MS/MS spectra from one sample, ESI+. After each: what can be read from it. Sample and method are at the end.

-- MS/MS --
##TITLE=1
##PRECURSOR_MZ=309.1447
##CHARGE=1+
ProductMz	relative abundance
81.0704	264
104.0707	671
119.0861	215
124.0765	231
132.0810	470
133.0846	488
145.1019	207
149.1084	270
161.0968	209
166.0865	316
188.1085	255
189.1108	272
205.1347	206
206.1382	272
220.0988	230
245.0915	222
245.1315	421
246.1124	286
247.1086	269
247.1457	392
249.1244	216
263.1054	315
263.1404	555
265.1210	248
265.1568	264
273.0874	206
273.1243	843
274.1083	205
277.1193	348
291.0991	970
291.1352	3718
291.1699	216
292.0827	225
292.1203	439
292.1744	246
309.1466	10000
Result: The ion is C15H21N2O5+. Estimated probability 0.99. Eluted at 2.3 min.
Peaks:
  81.0704 = C6H9+
  104.0707 = C4H10NO2+
  119.0861 = C9H11+
  124.0765 = C7H10NO+
  132.0810 = C9H10N+
  145.1019 = C11H13+
  149.1084 = C9H13N2+
  161.0968 = C11H13O+
  166.0865 = C9H12NO2+
  205.1347 = C12H17N2O+
  246.1124 = C14H16NO3+
  247.1086 = C13H15N2O3+
  249.1244 = C13H17N2O3+
  263.1404 = C14H19N2O3+
  273.1243 = C15H17N2O3+
  274.1083 = C15H16NO4+
  277.1193 = C14H17N2O4+
  291.1352 = C15H19N2O4+
  309.1466 = C15H21N2O5+ precursor

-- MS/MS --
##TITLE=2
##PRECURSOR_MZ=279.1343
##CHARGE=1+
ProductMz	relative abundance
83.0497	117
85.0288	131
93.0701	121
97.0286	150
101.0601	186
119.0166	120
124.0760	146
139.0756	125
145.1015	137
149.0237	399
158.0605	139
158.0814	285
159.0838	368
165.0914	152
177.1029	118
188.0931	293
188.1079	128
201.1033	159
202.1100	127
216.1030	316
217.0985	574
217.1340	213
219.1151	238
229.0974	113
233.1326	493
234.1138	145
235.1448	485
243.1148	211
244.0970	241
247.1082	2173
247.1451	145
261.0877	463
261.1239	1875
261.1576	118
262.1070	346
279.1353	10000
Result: The ion is C14H19N2O4+. Estimated probability 0.95. Eluted at 2.4 min.
Peaks:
  83.0497 = C5H7O+
  85.0288 = C4H5O2+
  93.0701 = C7H9+
  97.0286 = C5H5O2+
  101.0601 = C5H9O2+
  124.0760 = C7H10NO+
  139.0756 = C8H11O2+
  145.1015 = C11H13+
  149.0237 = C8H5O3+
  158.0605 = C10H8NO+
  158.0814 = C7H12NO3+
  165.0914 = C10H13O2+
  177.1029 = C10H13N2O+
  188.0931 = C8H14NO4+
  188.1079 = C12H14NO+
  201.1033 = C12H13N2O+
  216.1030 = C13H14NO2+
  217.0985 = C12H13N2O2+
  217.1340 = C13H17N2O+
  229.0974 = C13H13N2O2+
  234.1138 = C13H16NO3+
  235.1448 = C13H19N2O2+
  244.0970 = C14H14NO3+
  247.1082 = C13H15N2O3+
  261.1239 = C14H17N2O3+
  262.1070 = C14H16NO4+
  279.1353 = C14H19N2O4+ precursor

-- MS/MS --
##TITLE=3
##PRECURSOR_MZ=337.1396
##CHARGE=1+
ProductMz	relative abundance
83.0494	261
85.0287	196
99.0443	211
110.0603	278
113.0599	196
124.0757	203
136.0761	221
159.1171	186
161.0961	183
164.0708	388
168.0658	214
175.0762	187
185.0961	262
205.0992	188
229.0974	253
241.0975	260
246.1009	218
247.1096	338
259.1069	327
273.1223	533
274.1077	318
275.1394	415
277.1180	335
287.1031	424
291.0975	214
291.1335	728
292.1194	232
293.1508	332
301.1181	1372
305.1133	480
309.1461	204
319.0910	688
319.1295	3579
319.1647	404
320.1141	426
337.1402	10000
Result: Ion C16H21N2O6+, likely [M+H]+ of C16H20N2O6; structure open. Estimated probability 0.77. Eluted at 2.4 min.
Peaks:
  83.0494 = C5H7O+
  85.0287 = C4H5O2+
  99.0443 = C5H7O2+
  110.0603 = C6H8NO+
  113.0599 = C6H9O2+
  124.0757 = C7H10NO+
  136.0761 = C8H10NO+
  159.1171 = C12H15+
  161.0961 = C11H13O+
  164.0708 = C9H10NO2+
  168.0658 = C8H10NO3+
  175.0762 = C11H11O2+
  185.0961 = C13H13O+
  229.0974 = C13H13N2O2+
  241.0975 = C14H13N2O2+
  274.1077 = C15H16NO4+
  275.1394 = C15H19N2O3+
  277.1180 = C14H17N2O4+
  287.1031 = C15H15N2O4+
  291.0975 = C14H15N2O5+
  292.1194 = C15H18NO5+
  293.1508 = C15H21N2O4+
  301.1181 = C16H17N2O4+
  305.1133 = C15H17N2O5+
  319.1295 = C16H19N2O5+
  320.1141 = C16H18NO6+
  337.1402 = C16H21N2O6+ precursor

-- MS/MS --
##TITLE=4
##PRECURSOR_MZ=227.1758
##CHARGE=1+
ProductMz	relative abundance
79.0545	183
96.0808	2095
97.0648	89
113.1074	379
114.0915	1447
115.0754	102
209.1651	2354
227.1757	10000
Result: The ion is C12H23N2O2+. Estimated probability 0.99. Eluted at 2.4 min.
Peaks:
  79.0545 = C6H7+
  96.0808 = C6H10N+
  113.1074 = C6H13N2+
  114.0915 = C6H12NO+
  115.0754 = C6H11O2+
  209.1651 = C12H21N2O+
  227.1757 = C12H23N2O2+ precursor

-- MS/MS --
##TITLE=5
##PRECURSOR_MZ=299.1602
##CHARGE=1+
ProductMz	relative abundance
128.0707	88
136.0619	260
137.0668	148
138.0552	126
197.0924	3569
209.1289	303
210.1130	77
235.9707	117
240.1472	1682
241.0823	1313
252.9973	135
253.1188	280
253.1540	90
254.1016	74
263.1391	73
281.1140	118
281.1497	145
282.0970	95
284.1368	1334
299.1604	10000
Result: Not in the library, but it fragments like Palythene (CC=CNC1=C(OC)C(=NCC(=O)O)CC(O)(CO)C1) offset by +14.0157 = +CH2. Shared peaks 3, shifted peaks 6. So [M+H]+ of C14H22N2O5. Reads as one more CH2 (methylated form or homolog). The formula is firmer than the structure. Eluted at 2.4 min.
Peaks:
  138.0552 = C7H8NO2+
  197.0924 = C9H13N2O3+
  209.1289 = C11H17N2O2+
  240.1472 = C12H20N2O3+•
  241.0823 = C10H13N2O5+
  253.1188 = C12H17N2O4+
  281.1497 = C14H21N2O4+
  284.1368 = C13H20N2O5+•
  299.1604 = C14H23N2O5+ precursor

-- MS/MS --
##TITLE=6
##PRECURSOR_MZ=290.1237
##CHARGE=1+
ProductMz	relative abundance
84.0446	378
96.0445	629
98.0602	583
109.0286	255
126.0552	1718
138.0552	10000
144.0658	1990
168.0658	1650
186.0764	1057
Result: The ion is C12H20NO7+. Likely class: Organooxygen compounds. Estimated probability 1.00. Eluted at 2.5 min.
Peaks:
  96.0445 = C5H6NO+
  98.0602 = C5H8NO+
  126.0552 = C6H8NO2+
  138.0552 = C7H8NO2+
  144.0658 = C6H10NO3+
  168.0658 = C8H10NO3+
  186.0764 = C8H12NO4+

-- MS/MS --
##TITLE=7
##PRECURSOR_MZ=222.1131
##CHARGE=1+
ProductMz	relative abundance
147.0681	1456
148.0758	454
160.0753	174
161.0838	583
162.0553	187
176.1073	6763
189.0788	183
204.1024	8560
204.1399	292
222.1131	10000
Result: The ion is C12H16NO3+. Estimated probability 1.00. Eluted at 2.5 min.
Peaks:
  147.0681 = C9H9NO+•
  148.0758 = C9H10NO+
  176.1073 = C11H14NO+
  204.1024 = C12H14NO2+
  222.1131 = C12H16NO3+ precursor

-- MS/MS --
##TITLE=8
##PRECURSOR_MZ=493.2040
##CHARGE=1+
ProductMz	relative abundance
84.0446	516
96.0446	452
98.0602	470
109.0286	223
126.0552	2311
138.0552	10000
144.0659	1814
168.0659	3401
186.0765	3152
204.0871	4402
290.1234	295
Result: The ion is C20H33N2O12+. Estimated probability 1.00. Eluted at 2.5 min.
Peaks:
  84.0446 = C4H6NO+
  96.0446 = C5H6NO+
  98.0602 = C5H8NO+
  126.0552 = C6H8NO2+
  138.0552 = C7H8NO2+
  144.0659 = C6H10NO3+
  168.0659 = C8H10NO3+
  186.0765 = C8H12NO4+
  204.0871 = C8H14NO5+

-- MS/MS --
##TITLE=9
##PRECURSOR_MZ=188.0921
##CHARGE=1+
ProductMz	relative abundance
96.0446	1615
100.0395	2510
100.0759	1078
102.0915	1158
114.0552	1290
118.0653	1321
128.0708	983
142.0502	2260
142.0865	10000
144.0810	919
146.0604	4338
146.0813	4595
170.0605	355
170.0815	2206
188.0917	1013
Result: Ion C8H14NO4+, likely [M+H]+ of C8H13NO4; structure open. Estimated probability 0.94. Eluted at 2.5 min.
Peaks:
  96.0446 = C5H6NO+
  100.0395 = C4H6NO2+
  100.0759 = C5H10NO+
  102.0915 = C5H12NO+
  114.0552 = C5H8NO2+
  128.0708 = C6H10NO2+
  142.0502 = C6H8NO3+
  142.0865 = C7H12NO2+
  146.0813 = C6H12NO3+
  170.0815 = C8H12NO3+
  188.0917 = C8H14NO4+ precursor

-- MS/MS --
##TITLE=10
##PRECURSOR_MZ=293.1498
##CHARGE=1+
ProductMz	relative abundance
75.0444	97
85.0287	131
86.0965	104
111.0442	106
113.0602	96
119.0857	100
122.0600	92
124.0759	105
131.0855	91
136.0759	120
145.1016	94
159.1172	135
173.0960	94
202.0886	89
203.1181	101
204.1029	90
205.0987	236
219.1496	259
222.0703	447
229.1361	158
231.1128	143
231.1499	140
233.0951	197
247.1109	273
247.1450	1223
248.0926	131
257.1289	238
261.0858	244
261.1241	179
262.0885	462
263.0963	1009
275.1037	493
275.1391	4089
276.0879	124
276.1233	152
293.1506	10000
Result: The ion is C15H21N2O4+. Estimated probability 0.99. Eluted at 2.6 min.
Peaks:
  219.1496 = C13H19N2O+
  247.1450 = C14H19N2O2+
  257.1289 = C15H17N2O2+
  261.1241 = C14H17N2O3+
  275.1391 = C15H19N2O3+
  293.1506 = C15H21N2O4+ precursor

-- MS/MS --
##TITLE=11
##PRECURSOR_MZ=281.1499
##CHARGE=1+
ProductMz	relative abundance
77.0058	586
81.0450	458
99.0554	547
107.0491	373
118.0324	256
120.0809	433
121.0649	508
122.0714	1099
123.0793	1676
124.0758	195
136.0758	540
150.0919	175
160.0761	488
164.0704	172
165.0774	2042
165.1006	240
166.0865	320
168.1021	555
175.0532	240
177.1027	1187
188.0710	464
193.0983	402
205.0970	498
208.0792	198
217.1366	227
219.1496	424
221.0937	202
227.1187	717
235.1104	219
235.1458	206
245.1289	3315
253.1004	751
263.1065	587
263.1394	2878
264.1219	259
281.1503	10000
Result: The ion is C14H21N2O4+. Estimated probability 1.00. Eluted at 2.6 min.
Peaks:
  81.0450 = C4H5N2+
  99.0554 = C4H7N2O+
  107.0491 = C7H7O+
  120.0809 = C8H10N+
  121.0649 = C8H9O+
  136.0758 = C8H10NO+
  150.0919 = C9H12NO+
  160.0761 = C10H10NO+
  164.0704 = C9H10NO2+
  166.0865 = C9H12NO2+
  168.1021 = C9H14NO2+
  177.1027 = C10H13N2O+
  188.0710 = C11H10NO2+
  193.0983 = C10H13N2O2+
  205.0970 = C11H13N2O2+
  219.1496 = C13H19N2O+
  227.1187 = C14H15N2O+
  245.1289 = C14H17N2O2+
  263.1394 = C14H19N2O3+
  281.1503 = C14H21N2O4+ precursor

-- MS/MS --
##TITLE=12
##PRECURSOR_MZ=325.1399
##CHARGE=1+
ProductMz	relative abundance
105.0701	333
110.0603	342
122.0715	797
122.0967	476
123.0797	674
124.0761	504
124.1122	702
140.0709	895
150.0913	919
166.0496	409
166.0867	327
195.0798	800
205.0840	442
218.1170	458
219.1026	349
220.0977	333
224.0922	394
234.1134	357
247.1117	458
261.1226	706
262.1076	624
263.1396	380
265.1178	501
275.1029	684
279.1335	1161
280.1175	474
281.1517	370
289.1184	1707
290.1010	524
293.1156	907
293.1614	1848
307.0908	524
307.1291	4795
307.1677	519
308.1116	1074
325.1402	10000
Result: The ion is C15H21N2O6+. Estimated probability 0.99. Eluted at 2.6 min.
Peaks:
  105.0701 = C8H9+
  110.0603 = C6H8NO+
  122.0967 = C8H12N+
  124.0761 = C7H10NO+
  124.1122 = C8H14N+
  140.0709 = C7H10NO2+
  150.0913 = C9H12NO+
  166.0496 = C8H8NO3+
  166.0867 = C9H12NO2+
  218.1170 = C13H16NO2+
  219.1026 = C13H15O3+
  220.0977 = C12H14NO3+
  224.0922 = C11H14NO4+
  234.1134 = C13H16NO3+
  262.1076 = C14H16NO4+
  263.1396 = C14H19N2O3+
  275.1029 = C14H15N2O4+
  279.1335 = C14H19N2O4+
  289.1184 = C15H17N2O4+
  307.1291 = C15H19N2O5+
  325.1402 = C15H21N2O6+ precursor

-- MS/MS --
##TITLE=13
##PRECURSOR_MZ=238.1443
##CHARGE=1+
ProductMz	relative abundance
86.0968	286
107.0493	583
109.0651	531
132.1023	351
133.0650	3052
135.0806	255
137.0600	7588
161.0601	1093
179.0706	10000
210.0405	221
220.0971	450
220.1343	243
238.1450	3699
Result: The ion is C13H20NO3+. Estimated probability 1.00. Eluted at 2.6 min.
Peaks:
  107.0493 = C7H7O+
  109.0651 = C7H9O+
  133.0650 = C9H9O+
  137.0600 = C8H9O2+
  161.0601 = C10H9O2+
  179.0706 = C10H11O3+
  238.1450 = C13H20NO3+ precursor

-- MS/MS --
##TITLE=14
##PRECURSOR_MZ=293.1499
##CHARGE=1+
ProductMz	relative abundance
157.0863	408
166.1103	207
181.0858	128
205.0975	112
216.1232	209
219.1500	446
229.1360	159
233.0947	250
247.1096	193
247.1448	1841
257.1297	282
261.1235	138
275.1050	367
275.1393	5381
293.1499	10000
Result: The ion is C15H21N2O4+. Estimated probability 1.00. Eluted at 2.7 min.
Peaks:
  157.0863 = C8H13O3+
  219.1500 = C13H19N2O+
  247.1448 = C14H19N2O2+
  257.1297 = C15H17N2O2+
  275.1393 = C15H19N2O3+
  293.1499 = C15H21N2O4+ precursor

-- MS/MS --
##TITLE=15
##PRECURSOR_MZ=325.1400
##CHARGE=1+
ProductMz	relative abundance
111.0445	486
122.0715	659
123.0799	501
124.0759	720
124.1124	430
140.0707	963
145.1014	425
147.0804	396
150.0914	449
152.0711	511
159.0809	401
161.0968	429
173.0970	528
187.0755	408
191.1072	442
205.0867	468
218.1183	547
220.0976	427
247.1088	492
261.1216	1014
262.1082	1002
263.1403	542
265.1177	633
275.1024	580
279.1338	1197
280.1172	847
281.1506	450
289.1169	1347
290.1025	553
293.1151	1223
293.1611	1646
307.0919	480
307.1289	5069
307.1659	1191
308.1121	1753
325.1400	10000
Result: The ion is C15H21N2O6+. Estimated probability 0.99. Eluted at 2.7 min.
Peaks:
  111.0445 = C6H7O2+
  123.0799 = C8H11O+
  124.0759 = C7H10NO+
  124.1124 = C8H14N+
  140.0707 = C7H10NO2+
  145.1014 = C11H13+
  147.0804 = C10H11O+
  150.0914 = C9H12NO+
  152.0711 = C8H10NO2+
  159.0809 = C11H11O+
  161.0968 = C11H13O+
  173.0970 = C12H13O+
  187.0755 = C12H11O2+
  191.1072 = C12H15O2+
  205.0867 = C12H13O3+
  218.1183 = C13H16NO2+
  220.0976 = C12H14NO3+
  247.1088 = C13H15N2O3+
  262.1082 = C14H16NO4+
  263.1403 = C14H19N2O3+
  275.1024 = C14H15N2O4+
  279.1338 = C14H19N2O4+
  281.1506 = C14H21N2O4+
  290.1025 = C15H16NO5+
  307.1289 = C15H19N2O5+
  325.1400 = C15H21N2O6+ precursor

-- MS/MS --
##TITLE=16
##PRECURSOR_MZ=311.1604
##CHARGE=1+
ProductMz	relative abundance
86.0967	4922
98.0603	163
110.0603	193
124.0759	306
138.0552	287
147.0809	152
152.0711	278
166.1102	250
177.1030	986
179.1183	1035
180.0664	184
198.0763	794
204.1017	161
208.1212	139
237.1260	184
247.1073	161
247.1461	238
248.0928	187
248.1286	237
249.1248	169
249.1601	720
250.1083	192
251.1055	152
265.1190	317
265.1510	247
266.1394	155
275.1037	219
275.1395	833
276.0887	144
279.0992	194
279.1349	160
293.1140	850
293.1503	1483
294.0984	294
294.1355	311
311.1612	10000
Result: Ion C15H23N2O5+, likely [M+H]+ of C15H22N2O5; structure open. Estimated probability 0.85. Eluted at 2.7 min.
Peaks:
  86.0967 = C5H12N+
  124.0759 = C7H10NO+
  138.0552 = C7H8NO2+
  152.0711 = C8H10NO2+
  177.1030 = C10H13N2O+
  179.1183 = C10H15N2O+
  198.0763 = C9H12NO4+
  248.1286 = C14H18NO3+
  249.1601 = C14H21N2O2+
  265.1190 = C13H17N2O4+
  275.1395 = C15H19N2O3+
  293.1503 = C15H21N2O4+
  311.1612 = C15H23N2O5+ precursor

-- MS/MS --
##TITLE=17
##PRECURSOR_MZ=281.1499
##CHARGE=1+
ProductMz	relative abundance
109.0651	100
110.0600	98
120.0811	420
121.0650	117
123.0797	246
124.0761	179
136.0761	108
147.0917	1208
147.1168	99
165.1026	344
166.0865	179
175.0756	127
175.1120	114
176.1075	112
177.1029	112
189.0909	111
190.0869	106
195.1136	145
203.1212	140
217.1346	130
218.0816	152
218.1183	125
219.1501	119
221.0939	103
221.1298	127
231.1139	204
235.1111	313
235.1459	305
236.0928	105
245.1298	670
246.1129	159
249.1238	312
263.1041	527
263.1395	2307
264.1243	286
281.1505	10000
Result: The ion is C14H21N2O4+. Estimated probability 0.99. Eluted at 2.7 min.
Peaks:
  109.0651 = C7H9O+
  110.0600 = C6H8NO+
  120.0811 = C8H10N+
  121.0650 = C8H9O+
  123.0797 = C8H11O+
  124.0761 = C7H10NO+
  136.0761 = C8H10NO+
  147.0917 = C9H11N2+
  147.1168 = C11H15+
  165.1026 = C9H13N2O+
  166.0865 = C9H12NO2+
  175.0756 = C11H11O2+
  175.1120 = C12H15O+
  176.1075 = C11H14NO+
  177.1029 = C10H13N2O+
  189.0909 = C12H13O2+
  190.0869 = C11H12NO2+
  195.1136 = C10H15N2O2+
  217.1346 = C13H17N2O+
  218.0816 = C12H12NO3+
  218.1183 = C13H16NO2+
  219.1501 = C13H19N2O+
  221.1298 = C12H17N2O2+
  231.1139 = C13H15N2O2+
  236.0928 = C12H14NO4+
  245.1298 = C14H17N2O2+
  246.1129 = C14H16NO3+
  249.1238 = C13H17N2O3+
  263.1395 = C14H19N2O3+
  264.1243 = C14H18NO4+
  281.1505 = C14H21N2O4+ precursor

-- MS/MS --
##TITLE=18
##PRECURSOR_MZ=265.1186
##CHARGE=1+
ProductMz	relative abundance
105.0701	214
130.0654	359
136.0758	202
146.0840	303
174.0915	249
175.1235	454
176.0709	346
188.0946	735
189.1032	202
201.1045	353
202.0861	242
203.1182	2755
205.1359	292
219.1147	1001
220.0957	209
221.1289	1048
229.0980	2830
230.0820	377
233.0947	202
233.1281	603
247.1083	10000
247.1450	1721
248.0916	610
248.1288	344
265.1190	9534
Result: Ion C13H17N2O4+, likely [M+H]+ of C13H16N2O4; structure open. Estimated probability 0.70. Eluted at 2.7 min.
Peaks:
  175.1235 = C11H15N2+
  203.1182 = C12H15N2O+
  221.1289 = C12H17N2O2+
  229.0980 = C13H13N2O2+
  247.1083 = C13H15N2O3+
  248.0916 = C13H14NO4+
  265.1190 = C13H17N2O4+ precursor

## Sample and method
Source given for the study: environmental samples
Mass spectrometer: Q Exactive
Study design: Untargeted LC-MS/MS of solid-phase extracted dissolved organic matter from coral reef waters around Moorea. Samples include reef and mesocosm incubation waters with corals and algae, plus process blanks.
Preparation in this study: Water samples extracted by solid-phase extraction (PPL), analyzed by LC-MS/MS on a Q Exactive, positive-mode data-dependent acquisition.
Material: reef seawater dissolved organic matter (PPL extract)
Setting: coral reef, Moorea
Extract: solid-phase extraction (PPL)
Data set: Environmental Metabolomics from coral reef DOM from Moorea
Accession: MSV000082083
